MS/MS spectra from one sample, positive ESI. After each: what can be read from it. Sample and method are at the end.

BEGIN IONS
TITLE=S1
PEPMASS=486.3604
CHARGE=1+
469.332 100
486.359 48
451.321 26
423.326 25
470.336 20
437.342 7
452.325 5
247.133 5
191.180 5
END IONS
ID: Composition C30H48NO4+; not identified further. Class: Prenol lipids. Observed at 11.8 min.
Assigned peaks: 247.133: C15H19O3+ | 423.326: C29H43O2+ (loss of CH5NO2) | 451.321: C30H43O3+ (loss of H2O + NH3) | 469.332: C30H45O4+ (loss of NH3) | 486.359: C30H48NO4+ (precursor)

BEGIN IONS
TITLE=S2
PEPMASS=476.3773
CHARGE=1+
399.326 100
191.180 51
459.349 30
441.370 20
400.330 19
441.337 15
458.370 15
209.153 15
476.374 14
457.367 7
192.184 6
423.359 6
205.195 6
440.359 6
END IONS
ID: Ion C29H50NO4+, likely [M+NH4]+ of C29H46O4; structure open. Observed at 11.6 min.
Chance of each structure for C29H46O4 [M+NH4]+: Cabraleahydroxylactone acetate, CC(=O)OC1CCC2(C)C(CCC3(C)C2CCC2C(C4(C)CCC(=O)O4)CCC23C)C1(C)C 0.27 | not listed 0.73
Assigned peaks: 205.195: C15H25+ | 209.153: C13H21O2+ | 399.326: C27H43O2+ (loss of C2H7NO2) | 441.337: C29H45O3+ (loss of H2O + NH3) | 459.349: C29H47O4+ (loss of NH3) | 476.374: C29H50NO4+ (precursor)

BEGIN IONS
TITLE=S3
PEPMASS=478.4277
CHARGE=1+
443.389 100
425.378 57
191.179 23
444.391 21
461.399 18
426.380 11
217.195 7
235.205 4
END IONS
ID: Composition C30H56NO3+; not identified further. Observed at 11.6 min.
Assigned peaks: 217.195: C16H25+ | 235.205: C16H27O+ | 425.378: C30H49O+ (loss of 2 H2O + NH3) | 443.389: C30H51O2+ (loss of H2O + NH3) | 461.399: C30H53O3+ (loss of NH3)

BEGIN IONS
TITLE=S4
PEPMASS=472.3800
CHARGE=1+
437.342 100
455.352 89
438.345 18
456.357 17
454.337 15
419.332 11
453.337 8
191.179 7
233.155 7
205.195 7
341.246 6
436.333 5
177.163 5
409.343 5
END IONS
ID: Composition C30H50NO3+; not identified further. Observed at 11.5 min.
Assigned peaks: 205.195: C15H25+ | 233.155: C15H21O2+ | 341.246: C23H33O2+ | 419.332: C30H43O+ (loss of 2 H2O + NH3) | 437.342: C30H45O2+ (loss of H2O + NH3) | 455.352: C30H47O3+ (loss of NH3)

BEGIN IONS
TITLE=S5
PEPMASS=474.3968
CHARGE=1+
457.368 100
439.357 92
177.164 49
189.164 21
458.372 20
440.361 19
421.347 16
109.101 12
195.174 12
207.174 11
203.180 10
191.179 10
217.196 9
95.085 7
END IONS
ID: Composition C30H52NO3+; not identified further. Observed at 11.7 min.
Assigned peaks: 95.085: C7H11+ | 109.101: C8H13+ | 177.164: C13H21+ | 195.174: C13H23O+ | 207.174: C14H23O+ | 217.196: C16H25+ | 421.347: C30H45O+ (loss of 2 H2O + NH3) | 439.357: C30H47O2+ (loss of H2O + NH3) | 457.368: C30H49O3+ (loss of NH3)

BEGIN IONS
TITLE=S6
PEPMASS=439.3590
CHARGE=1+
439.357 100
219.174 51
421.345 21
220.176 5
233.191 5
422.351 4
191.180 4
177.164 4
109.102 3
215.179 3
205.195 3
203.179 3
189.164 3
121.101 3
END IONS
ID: Composition C30H47O2+; not identified further. Class: Prenol lipids. Observed at 11.8 min.
Assigned peaks: 109.102: C8H13+ | 177.164: C13H21+ | 205.195: C15H25+ | 215.179: C16H23+ | 219.174: C15H23O+ | 233.191: C16H25O+ | 421.345: C30H45O+ (loss of H2O) | 439.357: C30H47O2+ (precursor)

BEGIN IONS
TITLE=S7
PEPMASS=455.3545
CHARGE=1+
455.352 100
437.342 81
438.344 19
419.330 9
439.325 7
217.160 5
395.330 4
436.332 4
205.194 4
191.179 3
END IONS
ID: Composition C30H47O3+; not identified further. Observed at 11.6 min.
Assigned peaks: 217.160: C15H21O+ | 395.330: C28H43O+ (loss of C2H4O2) | 419.330: C30H43O+ (loss of 2 H2O) | 437.342: C30H45O2+ (loss of H2O) | 455.352: C30H47O3+ (precursor)

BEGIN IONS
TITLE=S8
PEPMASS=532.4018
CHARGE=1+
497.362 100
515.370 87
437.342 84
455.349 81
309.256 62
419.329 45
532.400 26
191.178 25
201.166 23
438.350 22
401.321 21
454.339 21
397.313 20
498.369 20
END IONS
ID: Ion C32H54NO5+, likely [M+NH4]+ of C32H50O5; structure open. Observed at 11.7 min.
Assigned peaks: 309.256: C23H33+ | 401.321: C30H41+ | 419.329: C30H43O+ | 437.342: C30H45O2+ (loss of C2H9NO3) | 438.350: C30H46O2+• | 455.349: C30H47O3+ (loss of C2H7NO2) | 497.362: C32H49O4+ (loss of H2O + NH3) | 498.369: C32H50O4+• | 515.370: C32H51O5+ (loss of NH3) | 532.400: C32H54NO5+ (precursor)

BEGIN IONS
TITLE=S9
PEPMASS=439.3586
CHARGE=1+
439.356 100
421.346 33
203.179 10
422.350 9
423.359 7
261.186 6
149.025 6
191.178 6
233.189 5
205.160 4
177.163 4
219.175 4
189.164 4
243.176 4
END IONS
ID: Composition C30H47O2+; not identified further. Observed at 11.5 min.
Assigned peaks: 177.163: C13H21+ | 205.160: C14H21O+ | 219.175: C15H23O+ | 233.189: C16H25O+ | 243.176: C17H23O+ | 261.186: C17H25O2+ | 421.346: C30H45O+ (loss of H2O) | 439.356: C30H47O2+ (precursor)

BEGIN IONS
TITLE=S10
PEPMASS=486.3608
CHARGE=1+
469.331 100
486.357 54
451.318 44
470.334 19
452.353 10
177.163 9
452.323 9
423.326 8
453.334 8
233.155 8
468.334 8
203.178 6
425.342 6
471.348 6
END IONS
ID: Ion C30H48NO4+, likely [M+NH4]+ of C30H44O4; structure open. Observed at 11.7 min.
Assigned peaks: 177.163: C13H21+ | 423.326: C29H43O2+ (loss of CH5NO2) | 425.342: C29H45O2+ (loss of CH3NO2) | 451.318: C30H43O3+ (loss of H2O + NH3) | 469.331: C30H45O4+ (loss of NH3) | 486.357: C30H48NO4+ (precursor)

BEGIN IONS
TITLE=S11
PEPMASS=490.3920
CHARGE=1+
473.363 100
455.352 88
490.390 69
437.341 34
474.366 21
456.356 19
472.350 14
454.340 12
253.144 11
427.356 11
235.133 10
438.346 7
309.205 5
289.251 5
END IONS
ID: Composition C30H52NO4+; not identified further. Observed at 11.5 min.
Assigned peaks: 235.133: C14H19O3+ | 253.144: C14H21O4+ | 289.251: C20H33O+ | 309.205: C18H29O4+ | 427.356: C29H47O2+ (loss of CH5NO2) | 437.341: C30H45O2+ (loss of 2 H2O + NH3) | 455.352: C30H47O3+ (loss of H2O + NH3) | 473.363: C30H49O4+ (loss of NH3) | 490.390: C30H52NO4+ (precursor)

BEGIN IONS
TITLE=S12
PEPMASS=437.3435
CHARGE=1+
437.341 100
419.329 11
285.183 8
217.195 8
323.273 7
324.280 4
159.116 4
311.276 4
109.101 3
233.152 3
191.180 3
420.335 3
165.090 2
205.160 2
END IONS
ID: Composition C30H45O2+; not identified further. Observed at 11.7 min.
Assigned peaks: 109.101: C8H13+ | 159.116: C12H15+ | 165.090: C10H13O2+ | 205.160: C14H21O+ | 217.195: C16H25+ | 285.183: C19H25O2+ | 323.273: C24H35+ | 324.280: C24H36+• | 419.329: C30H43O+ (loss of H2O) | 437.341: C30H45O2+ (precursor)

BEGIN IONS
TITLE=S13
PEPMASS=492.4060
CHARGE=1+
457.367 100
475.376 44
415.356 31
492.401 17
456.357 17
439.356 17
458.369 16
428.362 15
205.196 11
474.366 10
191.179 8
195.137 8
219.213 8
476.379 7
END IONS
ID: Composition C30H54NO4+; not identified further. Observed at 11.9 min.
Assigned peaks: 195.137: C12H19O2+ | 205.196: C15H25+ | 415.356: C28H47O2+ (loss of C2H7NO2) | 439.356: C30H47O2+ (loss of 2 H2O + NH3) | 456.357: C30H48O3+• | 457.367: C30H49O3+ (loss of H2O + NH3) | 475.376: C30H51O4+ (loss of NH3) | 492.401: C30H54NO4+ (precursor)

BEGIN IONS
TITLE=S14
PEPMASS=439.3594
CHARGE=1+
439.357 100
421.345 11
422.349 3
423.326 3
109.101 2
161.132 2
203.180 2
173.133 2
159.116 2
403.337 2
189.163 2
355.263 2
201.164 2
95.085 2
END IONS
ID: Composition C30H47O2+; not identified further. Observed at 11.7 min.
Assigned peaks: 95.085: C7H11+ | 109.101: C8H13+ | 159.116: C12H15+ | 173.133: C13H17+ | 201.164: C15H21+ | 355.263: C24H35O2+ (loss of C6H12) | 403.337: C30H43+ (loss of 2 H2O) | 421.345: C30H45O+ (loss of H2O) | 423.326: C29H43O2+ (loss of CH4) | 439.357: C30H47O2+ (precursor)

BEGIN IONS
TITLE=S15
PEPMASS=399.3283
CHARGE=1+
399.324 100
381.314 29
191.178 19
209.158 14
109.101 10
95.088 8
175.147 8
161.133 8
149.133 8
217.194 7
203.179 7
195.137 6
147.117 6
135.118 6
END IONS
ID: Composition C27H43O2+; not identified further. Observed at 11.6 min.
Assigned peaks: 109.101: C8H13+ | 147.117: C11H15+ | 195.137: C12H19O2+ | 381.314: C27H41O+ (loss of H2O) | 399.324: C27H43O2+ (precursor)

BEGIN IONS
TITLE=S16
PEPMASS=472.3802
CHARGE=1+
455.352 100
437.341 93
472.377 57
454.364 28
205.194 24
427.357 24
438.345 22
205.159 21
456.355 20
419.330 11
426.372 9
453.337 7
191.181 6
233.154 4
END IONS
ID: Composition C30H50NO3+; not identified further. Observed at 11.7 min.
Assigned peaks: 205.159: C14H21O+ | 205.194: C15H25+ | 233.154: C15H21O2+ | 419.330: C30H43O+ (loss of 2 H2O + NH3) | 426.372: C29H48NO+ (loss of CH2O2) | 427.357: C29H47O2+ (loss of CH3NO) | 437.341: C30H45O2+ (loss of H2O + NH3) | 455.352: C30H47O3+ (loss of NH3) | 472.377: C30H50NO3+ (precursor)

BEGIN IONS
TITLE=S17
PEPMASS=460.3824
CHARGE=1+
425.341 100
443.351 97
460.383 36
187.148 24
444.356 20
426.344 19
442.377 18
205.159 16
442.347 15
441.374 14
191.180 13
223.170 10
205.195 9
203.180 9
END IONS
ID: Ion C29H50NO3+, likely [M+NH4]+ of C29H46O3; structure open. Observed at 11.8 min.
Assigned peaks: 187.148: C14H19+ | 205.159: C14H21O+ | 205.195: C15H25+ | 223.170: C14H23O2+ | 425.341: C29H45O2+ (loss of H2O + NH3) | 443.351: C29H47O3+ (loss of NH3) | 460.383: C29H50NO3+ (precursor)

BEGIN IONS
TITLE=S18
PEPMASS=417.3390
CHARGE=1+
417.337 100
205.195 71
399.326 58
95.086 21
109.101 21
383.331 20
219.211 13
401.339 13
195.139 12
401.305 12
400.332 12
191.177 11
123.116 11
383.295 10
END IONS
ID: Composition C27H45O3+; not identified further. Observed at 11.5 min.
Assigned peaks: 95.086: C7H11+ | 109.101: C8H13+ | 205.195: C15H25+ | 219.211: C16H27+ | 383.295: C26H39O2+ (loss of CH6O) | 399.326: C27H43O2+ (loss of H2O) | 400.332: C27H44O2+• | 401.305: C26H41O3+ (loss of CH4) | 417.337: C27H45O3+ (precursor)

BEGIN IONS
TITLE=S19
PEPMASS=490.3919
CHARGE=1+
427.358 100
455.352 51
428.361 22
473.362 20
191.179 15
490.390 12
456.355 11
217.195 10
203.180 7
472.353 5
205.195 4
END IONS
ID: Composition C30H52NO4+; not identified further. Observed at 11.8 min.
Assigned peaks: 205.195: C15H25+ | 217.195: C16H25+ | 427.358: C29H47O2+ (loss of CH5NO2) | 455.352: C30H47O3+ (loss of H2O + NH3) | 473.362: C30H49O4+ (loss of NH3) | 490.390: C30H52NO4+ (precursor)

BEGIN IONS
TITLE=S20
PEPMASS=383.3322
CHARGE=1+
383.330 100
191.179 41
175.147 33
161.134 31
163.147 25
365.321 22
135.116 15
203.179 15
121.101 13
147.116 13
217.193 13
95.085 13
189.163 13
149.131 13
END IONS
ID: Composition C27H43O+; not identified further. Observed at 11.7 min.
Assigned peaks: 95.085: C7H11+ | 147.116: C11H15+ | 365.321: C27H41+ (loss of H2O) | 383.330: C27H43O+ (precursor)

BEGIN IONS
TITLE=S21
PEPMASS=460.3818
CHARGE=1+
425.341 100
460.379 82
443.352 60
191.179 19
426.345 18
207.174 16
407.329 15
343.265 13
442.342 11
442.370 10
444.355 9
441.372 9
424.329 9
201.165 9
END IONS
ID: Best ion formula, uncertain: C29H50NO3+. May be an in-source fragment. Observed at 11.5 min.
Assigned peaks: 201.165: C15H21+ | 207.174: C14H23O+ | 343.265: C23H35O2+ | 407.329: C29H43O+ (loss of 2 H2O + NH3) | 425.341: C29H45O2+ (loss of H2O + NH3) | 442.342: C29H46O3+• | 442.370: C29H48NO2+ (loss of H2O) | 443.352: C29H47O3+ (loss of NH3) | 460.379: C29H50NO3+ (precursor)

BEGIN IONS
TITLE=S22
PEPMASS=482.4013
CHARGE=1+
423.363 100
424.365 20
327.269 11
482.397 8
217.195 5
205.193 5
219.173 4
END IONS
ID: Composition C32H52NO2+; not identified further. Another ion of the same compound would help confirm this. Observed at 11.8 min.
Assigned peaks: 217.195: C16H25+ | 219.173: C15H23O+ | 327.269: C23H35O+ | 423.363: C30H47O+ (loss of C2H5NO) | 482.397: C32H52NO2+ (precursor)

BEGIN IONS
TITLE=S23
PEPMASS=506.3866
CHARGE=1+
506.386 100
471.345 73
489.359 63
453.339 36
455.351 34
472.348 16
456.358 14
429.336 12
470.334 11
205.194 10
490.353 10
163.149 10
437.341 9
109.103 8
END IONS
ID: Best ion formula, uncertain: C30H52NO5+. Observed at 11.6 min.
Assigned peaks: 205.194: C15H25+ | 429.336: C28H45O3+ (loss of C2H7NO2) | 453.339: C30H45O3+ (loss of 2 H2O + NH3) | 471.345: C30H47O4+ (loss of H2O + NH3) | 489.359: C30H49O5+ (loss of NH3) | 490.353: C29H48NO5+ (loss of CH4) | 506.386: C30H52NO5+ (precursor)

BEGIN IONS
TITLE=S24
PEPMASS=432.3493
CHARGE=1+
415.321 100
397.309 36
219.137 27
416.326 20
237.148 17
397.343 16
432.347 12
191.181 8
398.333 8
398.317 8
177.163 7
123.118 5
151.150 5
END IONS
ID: Ion C27H46NO3+, likely [M+NH4]+ of C27H42O3; structure open. Observed at 11.9 min.
Assigned peaks: 177.163: C13H21+ | 219.137: C14H19O2+ | 237.148: C14H21O3+ | 397.309: C27H41O2+ (loss of H2O + NH3) | 415.321: C27H43O3+ (loss of NH3) | 432.347: C27H46NO3+ (precursor)

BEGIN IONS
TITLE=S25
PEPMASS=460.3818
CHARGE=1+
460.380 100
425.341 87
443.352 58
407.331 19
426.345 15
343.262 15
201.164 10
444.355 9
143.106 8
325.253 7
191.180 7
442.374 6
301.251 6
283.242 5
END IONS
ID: Formula only (level 4): ion C29H50NO3+; adduct uncertain. Observed at 11.6 min.
Assigned peaks: 143.106: C8H15O2+ | 201.164: C15H21+ | 283.242: C21H31+ | 301.251: C21H33O+ | 343.262: C23H35O2+ | 407.331: C29H43O+ (loss of 2 H2O + NH3) | 425.341: C29H45O2+ (loss of H2O + NH3) | 443.352: C29H47O3+ (loss of NH3) | 460.380: C29H50NO3+ (precursor)

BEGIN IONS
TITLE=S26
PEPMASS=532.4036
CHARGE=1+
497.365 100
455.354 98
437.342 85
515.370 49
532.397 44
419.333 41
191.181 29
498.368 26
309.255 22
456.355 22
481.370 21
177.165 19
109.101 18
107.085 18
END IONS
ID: Ion C32H54NO5+, likely [M+NH4]+ of C32H50O5; structure open. Observed at 11.6 min.
Assigned peaks: 107.085: C8H11+ | 109.101: C8H13+ | 177.165: C13H21+ | 419.333: C30H43O+ | 437.342: C30H45O2+ (loss of C2H9NO3) | 455.354: C30H47O3+ (loss of C2H7NO2) | 497.365: C32H49O4+ (loss of H2O + NH3) | 532.397: C32H54NO5+ (precursor)

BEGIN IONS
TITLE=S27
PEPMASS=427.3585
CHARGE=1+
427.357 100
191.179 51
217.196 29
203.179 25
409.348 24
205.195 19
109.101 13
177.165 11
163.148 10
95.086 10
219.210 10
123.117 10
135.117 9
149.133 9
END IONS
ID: Composition C29H47O2+; not identified further. Observed at 11.8 min.
Assigned peaks: 95.086: C7H11+ | 109.101: C8H13+ | 205.195: C15H25+ | 217.196: C16H25+ | 219.210: C16H27+ | 409.348: C29H45O+ (loss of H2O) | 427.357: C29H47O2+ (precursor)

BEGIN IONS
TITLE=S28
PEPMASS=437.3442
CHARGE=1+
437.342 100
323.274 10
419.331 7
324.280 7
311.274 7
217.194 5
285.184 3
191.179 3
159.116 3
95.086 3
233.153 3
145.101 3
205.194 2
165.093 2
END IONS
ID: Composition C30H45O2+; not identified further. Observed at 11.7 min.
Assigned peaks: 95.086: C7H11+ | 145.101: C11H13+ | 159.116: C12H15+ | 205.194: C15H25+ | 217.194: C16H25+ | 233.153: C15H21O2+ | 285.184: C19H25O2+ | 311.274: C23H35+ | 323.274: C24H35+ | 324.280: C24H36+• | 419.331: C30H43O+ (loss of H2O) | 437.342: C30H45O2+ (precursor)

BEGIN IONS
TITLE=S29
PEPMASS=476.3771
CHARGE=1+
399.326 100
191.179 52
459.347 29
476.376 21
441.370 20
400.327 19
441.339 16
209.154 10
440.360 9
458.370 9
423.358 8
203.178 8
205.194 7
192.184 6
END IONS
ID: Composition C29H50NO4+; not identified further. Observed at 11.6 min.
Assigned peaks: 205.194: C15H25+ | 209.154: C13H21O2+ | 399.326: C27H43O2+ (loss of C2H7NO2) | 441.339: C29H45O3+ (loss of H2O + NH3) | 459.347: C29H47O4+ (loss of NH3) | 476.376: C29H50NO4+ (precursor)

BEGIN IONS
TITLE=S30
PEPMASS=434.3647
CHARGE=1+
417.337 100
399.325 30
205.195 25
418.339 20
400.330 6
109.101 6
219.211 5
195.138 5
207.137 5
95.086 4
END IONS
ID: Composition C27H48NO3+; not identified further. Observed at 11.5 min.
Assigned peaks: 95.086: C7H11+ | 109.101: C8H13+ | 195.138: C12H19O2+ | 205.195: C15H25+ | 207.137: C13H19O2+ | 219.211: C16H27+ | 399.325: C27H43O2+ (loss of H2O + NH3) | 417.337: C27H45O3+ (loss of NH3)

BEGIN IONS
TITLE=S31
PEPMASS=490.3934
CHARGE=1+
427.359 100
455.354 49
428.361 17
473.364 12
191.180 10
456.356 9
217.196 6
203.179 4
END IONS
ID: Ion C30H52NO4+, likely [M+NH4]+ of C30H48O4; structure open. Observed at 11.8 min.
Assigned peaks: 217.196: C16H25+ | 427.359: C29H47O2+ (loss of CH5NO2) | 455.354: C30H47O3+ (loss of H2O + NH3) | 473.364: C30H49O4+ (loss of NH3)

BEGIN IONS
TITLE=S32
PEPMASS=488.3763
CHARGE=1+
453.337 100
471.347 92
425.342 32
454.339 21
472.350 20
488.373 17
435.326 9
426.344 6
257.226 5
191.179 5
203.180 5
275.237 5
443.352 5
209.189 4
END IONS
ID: Composition C30H50NO4+; not identified further. Observed at 11.6 min.
Assigned peaks: 209.189: C14H25O+ | 257.226: C19H29+ | 275.237: C19H31O+ | 425.342: C29H45O2+ (loss of CH5NO2) | 435.326: C30H43O2+ (loss of 2 H2O + NH3) | 443.352: C29H47O3+ (loss of CH3NO) | 453.337: C30H45O3+ (loss of H2O + NH3) | 471.347: C30H47O4+ (loss of NH3) | 488.373: C30H50NO4+ (precursor)

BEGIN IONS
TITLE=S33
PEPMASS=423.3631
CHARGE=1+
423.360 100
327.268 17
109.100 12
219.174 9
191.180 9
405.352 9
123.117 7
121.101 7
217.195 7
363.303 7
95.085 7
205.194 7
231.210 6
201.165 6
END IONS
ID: Composition C30H47O+; not identified further. Observed at 11.8 min.
Assigned peaks: 95.085: C7H11+ | 201.165: C15H21+ | 205.194: C15H25+ | 217.195: C16H25+ | 219.174: C15H23O+ | 231.210: C17H27+ | 327.268: C23H35O+ (loss of C7H12) | 363.303: C27H39+ (loss of C3H8O) | 405.352: C30H45+ (loss of H2O) | 423.360: C30H47O+ (precursor)

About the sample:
Source given for the study: eudicotyledons
Acquired on: Maxis II q-TOF
Preparation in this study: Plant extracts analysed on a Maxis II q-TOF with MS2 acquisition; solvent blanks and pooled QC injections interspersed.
Title: Various plant parts
